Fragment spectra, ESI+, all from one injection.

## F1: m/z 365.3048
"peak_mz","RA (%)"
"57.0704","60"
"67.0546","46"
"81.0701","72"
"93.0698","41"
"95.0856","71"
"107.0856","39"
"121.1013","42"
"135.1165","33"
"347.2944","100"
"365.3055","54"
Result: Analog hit: 8-hydroxy-8-(3-octyloxiran-2-yl)octanoic acid | CCCCCCCCC1OC1C(O)CCCCCCC(=O)O | [M+H-H2O]+ | delta +68.0626 | +C5H8. That gives C23H41O3+. The formula is firmer than the structure. Retention 1.8 min.
Assigned peaks: 57.0704 C4H9+; 67.0546 C5H7+; 81.0701 C6H9+; 93.0698 C7H9+; 95.0856 C7H11+; 107.0856 C8H11+; 121.1013 C9H13+; 135.1165 C10H15+; 347.2944 C23H39O2+; 365.3055 C23H41O3+ precursor

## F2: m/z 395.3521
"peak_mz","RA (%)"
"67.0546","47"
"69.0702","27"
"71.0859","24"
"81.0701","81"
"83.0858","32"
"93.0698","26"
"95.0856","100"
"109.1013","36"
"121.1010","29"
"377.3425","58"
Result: Level 3: related to FA 22:1, with +C3H4O (+56.0262 Da). Likely C25H46O3, observed as [M+H]+. The link is tentative. Retention 2.1 min.
Assigned peaks: 67.0546 C5H7+; 69.0702 C5H9+; 71.0859 C5H11+; 81.0701 C6H9+; 83.0858 C6H11+; 93.0698 C7H9+; 95.0856 C7H11+; 109.1013 C8H13+; 121.1010 C9H13+; 377.3425 C25H45O2+

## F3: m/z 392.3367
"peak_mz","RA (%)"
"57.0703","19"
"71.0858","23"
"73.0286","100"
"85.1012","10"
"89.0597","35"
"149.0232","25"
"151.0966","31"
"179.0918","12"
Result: Best ion formula, uncertain: C21H46NO5+. (p = 0.78). Retention 9.6 min.
Assigned peaks: 57.0703 C4H9+; 71.0858 C5H11+; 73.0286 C3H5O2+; 85.1012 C6H13+; 151.0966 C6H15O4+; 179.0918 C7H15O5+

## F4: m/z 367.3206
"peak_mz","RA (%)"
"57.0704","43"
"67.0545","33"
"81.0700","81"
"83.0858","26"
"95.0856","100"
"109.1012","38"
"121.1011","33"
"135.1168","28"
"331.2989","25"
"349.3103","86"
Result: Level 3: related to FA 20:2, with +C3H6O (+58.0419 Da). That gives C23H42O3 ([M+H]+). The formula is firmer than the structure. Retention 1.9 min.
Assigned peaks: 67.0545 C5H7+; 81.0700 C6H9+; 83.0858 C6H11+; 95.0856 C7H11+; 109.1012 C8H13+; 121.1011 C9H13+; 135.1168 C10H15+; 331.2989 C23H39O+; 349.3103 C23H41O2+

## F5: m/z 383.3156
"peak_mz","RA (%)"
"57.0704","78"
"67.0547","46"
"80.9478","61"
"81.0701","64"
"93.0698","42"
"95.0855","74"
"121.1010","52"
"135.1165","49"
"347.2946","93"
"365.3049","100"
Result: C23H43O4+; most likely C23H42O4 as [M+H]+. No structure assigned. (p = 0.83). Retention 4.8 min.
Assigned peaks: 57.0704 C4H9+; 67.0547 C5H7+; 81.0701 C6H9+; 93.0698 C7H9+; 95.0855 C7H11+; 121.1010 C9H13+; 135.1165 C10H15+; 347.2946 C23H39O2+; 365.3049 C23H41O3+

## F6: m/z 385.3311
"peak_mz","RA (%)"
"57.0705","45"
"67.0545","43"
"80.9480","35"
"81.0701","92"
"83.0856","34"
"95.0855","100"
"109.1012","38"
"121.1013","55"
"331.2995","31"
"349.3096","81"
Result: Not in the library, but it fragments like 1,2-dihydroxyheptadec-16-en-4-yl acetate (C=CCCCCCCCCCCCC(CC(O)CO)OC(C)=O) offset by +56.0626 = +C4H8. So [M+H]+ of C23H44O4. Treat the relationship as a lead only. Retention 1.9 min.
Assigned peaks: 57.0705 C4H9+; 67.0545 C5H7+; 81.0701 C6H9+; 83.0856 C6H11+; 95.0855 C7H11+; 109.1012 C8H13+; 121.1013 C9H13+

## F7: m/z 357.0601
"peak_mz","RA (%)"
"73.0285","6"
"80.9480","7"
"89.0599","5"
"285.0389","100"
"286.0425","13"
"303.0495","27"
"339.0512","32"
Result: The ion is C18H13O8+. (p = 1.00). Retention 4.7 min.
Assigned peaks: 73.0285 C3H5O2+; 285.0389 C15H9O6+; 303.0495 C15H11O7+; 339.0512 C18H11O7+

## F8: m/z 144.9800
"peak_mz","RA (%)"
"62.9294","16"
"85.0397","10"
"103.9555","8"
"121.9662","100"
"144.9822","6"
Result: Unassigned. Retention 2.7 min.

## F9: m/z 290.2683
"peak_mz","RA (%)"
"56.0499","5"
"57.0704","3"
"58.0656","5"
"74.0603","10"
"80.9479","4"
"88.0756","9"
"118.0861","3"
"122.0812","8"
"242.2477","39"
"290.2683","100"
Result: The ion is C16H36NO3+. Class: Organonitrogen compounds. (p = 0.99). Retention 4.7 min.
Assigned peaks: 56.0499 C3H6N+; 57.0704 C4H9+; 58.0656 C3H8N+; 74.0603 C3H8NO+; 88.0756 C4H10NO+; 118.0861 C5H12NO2+; 122.0812 C4H12NO3+; 242.2477 C15H32NO+; 290.2683 C16H36NO3+ precursor

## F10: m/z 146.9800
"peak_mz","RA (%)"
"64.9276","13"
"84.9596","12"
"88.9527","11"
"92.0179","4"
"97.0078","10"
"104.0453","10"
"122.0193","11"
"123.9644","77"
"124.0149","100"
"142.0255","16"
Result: Unassigned. Retention 7.8 min.

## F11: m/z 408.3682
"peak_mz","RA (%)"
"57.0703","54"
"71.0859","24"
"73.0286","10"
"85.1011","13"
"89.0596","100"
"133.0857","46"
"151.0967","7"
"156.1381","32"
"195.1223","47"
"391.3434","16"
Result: The ion is C22H50NO5+. Class: Organooxygen compounds. (p = 0.99). Retention 5.7 min.
Assigned peaks: 57.0703 C4H9+; 71.0859 C5H11+; 73.0286 C3H5O2+; 85.1011 C6H13+; 151.0967 C6H15O4+; 156.1381 C9H18NO+; 195.1223 C8H19O5+; 391.3434 C22H47O5+

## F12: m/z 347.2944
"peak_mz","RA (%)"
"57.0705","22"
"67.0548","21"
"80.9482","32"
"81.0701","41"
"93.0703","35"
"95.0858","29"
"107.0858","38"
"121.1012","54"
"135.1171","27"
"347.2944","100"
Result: The ion is C23H39O2+. (p = 0.96). Retention 1.8 min.
Assigned peaks: 57.0705 C4H9+; 67.0548 C5H7+; 81.0701 C6H9+; 93.0703 C7H9+; 95.0858 C7H11+; 107.0858 C8H11+; 121.1012 C9H13+; 135.1171 C10H15+; 347.2944 C23H39O2+ precursor

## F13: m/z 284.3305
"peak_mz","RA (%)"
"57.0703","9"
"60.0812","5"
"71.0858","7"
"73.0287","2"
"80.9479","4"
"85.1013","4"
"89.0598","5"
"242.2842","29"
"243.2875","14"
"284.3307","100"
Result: The ion is C19H42N+. Class: Organonitrogen compounds. (p = 1.00). Retention 2.2 min.
Assigned peaks: 57.0703 C4H9+; 60.0812 C3H10N+; 71.0858 C5H11+; 85.1013 C6H13+; 242.2842 C16H36N+; 284.3307 C19H42N+ precursor

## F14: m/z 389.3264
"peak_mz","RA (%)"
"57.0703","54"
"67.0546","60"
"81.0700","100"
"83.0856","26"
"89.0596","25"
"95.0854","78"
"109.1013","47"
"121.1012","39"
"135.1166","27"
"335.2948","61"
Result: C22H45O5+; most likely C22H44O5 as [M+H]+. No structure assigned. (p = 0.99). Retention 1.8 min.
Assigned peaks: 57.0703 C4H9+; 67.0546 C5H7+; 81.0700 C6H9+; 83.0856 C6H11+; 95.0854 C7H11+; 109.1013 C8H13+; 121.1012 C9H13+; 135.1166 C10H15+; 335.2948 C22H39O2+

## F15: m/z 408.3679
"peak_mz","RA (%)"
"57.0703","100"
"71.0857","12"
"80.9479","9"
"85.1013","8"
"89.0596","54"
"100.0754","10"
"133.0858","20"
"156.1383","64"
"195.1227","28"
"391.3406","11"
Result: The ion is C22H50NO5+. Class: Organooxygen compounds. (p = 0.99). Retention 9.5 min.
Assigned peaks: 57.0703 C4H9+; 71.0857 C5H11+; 85.1013 C6H13+; 156.1383 C9H18NO+; 195.1227 C8H19O5+; 391.3406 C22H47O5+

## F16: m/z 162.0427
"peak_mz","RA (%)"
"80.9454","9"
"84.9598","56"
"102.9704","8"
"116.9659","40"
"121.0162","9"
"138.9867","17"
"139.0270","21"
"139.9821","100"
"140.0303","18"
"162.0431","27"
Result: Not annotated. Retention 4.4 min.

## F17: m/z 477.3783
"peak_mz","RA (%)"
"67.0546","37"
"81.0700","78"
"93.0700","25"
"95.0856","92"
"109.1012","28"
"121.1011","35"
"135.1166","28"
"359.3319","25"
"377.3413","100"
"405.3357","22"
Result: C26H53O7+; most likely C26H52O7 as [M+H]+. No structure assigned. (p = 0.90). Retention 1.9 min.
Ranked candidates for C26H52O7 [M+H]+: cyclohexacosane-1,1,2,2,3,3,4-heptol, OC1CCCCCCCCCCCCCCCCCCCCCCC(O)(O)C(O)(O)C1(O)O 8%; CCCCCCCCCC(O)C(O)CCC(O)C(O)CCCCCCCCCC(O)C(=O)O (in silico) 5%; not listed 87%
Assigned peaks: 67.0546 C5H7+; 81.0700 C6H9+; 93.0700 C7H9+; 95.0856 C7H11+; 109.1012 C8H13+; 121.1011 C9H13+; 135.1166 C10H15+; 359.3319 C25H43O+; 377.3413 C25H45O2+; 405.3357 C26H45O3+

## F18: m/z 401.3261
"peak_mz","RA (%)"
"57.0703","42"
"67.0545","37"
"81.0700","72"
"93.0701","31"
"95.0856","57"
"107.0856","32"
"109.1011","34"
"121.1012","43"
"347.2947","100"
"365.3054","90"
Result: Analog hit: 13,14-dihydro Prostaglandin F1-alpha | CCCCCC(O)CCC1C(O)CC(O)C1CCCCCCC(=O)O | [M+H]+ | delta +42.0470 | +C3H6. Likely C23H44O5, observed as [M+H]+. The link is tentative. Retention 1.8 min.
Assigned peaks: 67.0545 C5H7+; 81.0700 C6H9+; 93.0701 C7H9+; 95.0856 C7H11+; 107.0856 C8H11+; 109.1011 C8H13+; 121.1012 C9H13+; 347.2947 C23H39O2+; 365.3054 C23H41O3+

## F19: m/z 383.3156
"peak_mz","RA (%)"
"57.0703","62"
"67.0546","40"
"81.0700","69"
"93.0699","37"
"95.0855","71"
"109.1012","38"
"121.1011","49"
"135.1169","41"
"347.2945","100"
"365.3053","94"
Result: Level 3: related to FA 22:1, with +CO2 (+43.9898 Da). Likely C23H42O4, observed as [M+H]+. Treat the relationship as a lead only. Retention 1.8 min.
Assigned peaks: 57.0703 C4H9+; 67.0546 C5H7+; 81.0700 C6H9+; 93.0699 C7H9+; 95.0855 C7H11+; 109.1012 C8H13+; 121.1011 C9H13+; 135.1169 C10H15+; 347.2945 C23H39O2+; 365.3053 C23H41O3+

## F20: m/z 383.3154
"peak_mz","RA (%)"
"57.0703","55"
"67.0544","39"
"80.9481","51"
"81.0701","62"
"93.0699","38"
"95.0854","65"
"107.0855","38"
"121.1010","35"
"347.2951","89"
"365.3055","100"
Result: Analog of 8-hydroxy-8-(3-octyloxiran-2-yl)octanoic acid (CCCCCCCCC1OC1C(O)CCCCCCC(=O)O); mass difference +68.0626, +C5H8. So [M+H]+ of C23H42O4. Treat the relationship as a lead only. Retention 8.2 min.
Assigned peaks: 57.0703 C4H9+; 67.0544 C5H7+; 81.0701 C6H9+; 93.0699 C7H9+; 95.0854 C7H11+; 107.0855 C8H11+; 121.1010 C9H13+; 347.2951 C23H39O2+

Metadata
Acquired on: Q Exactive
Method: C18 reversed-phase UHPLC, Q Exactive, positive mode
Run type: blank
Study: EMP 500 Metabolomics
Repository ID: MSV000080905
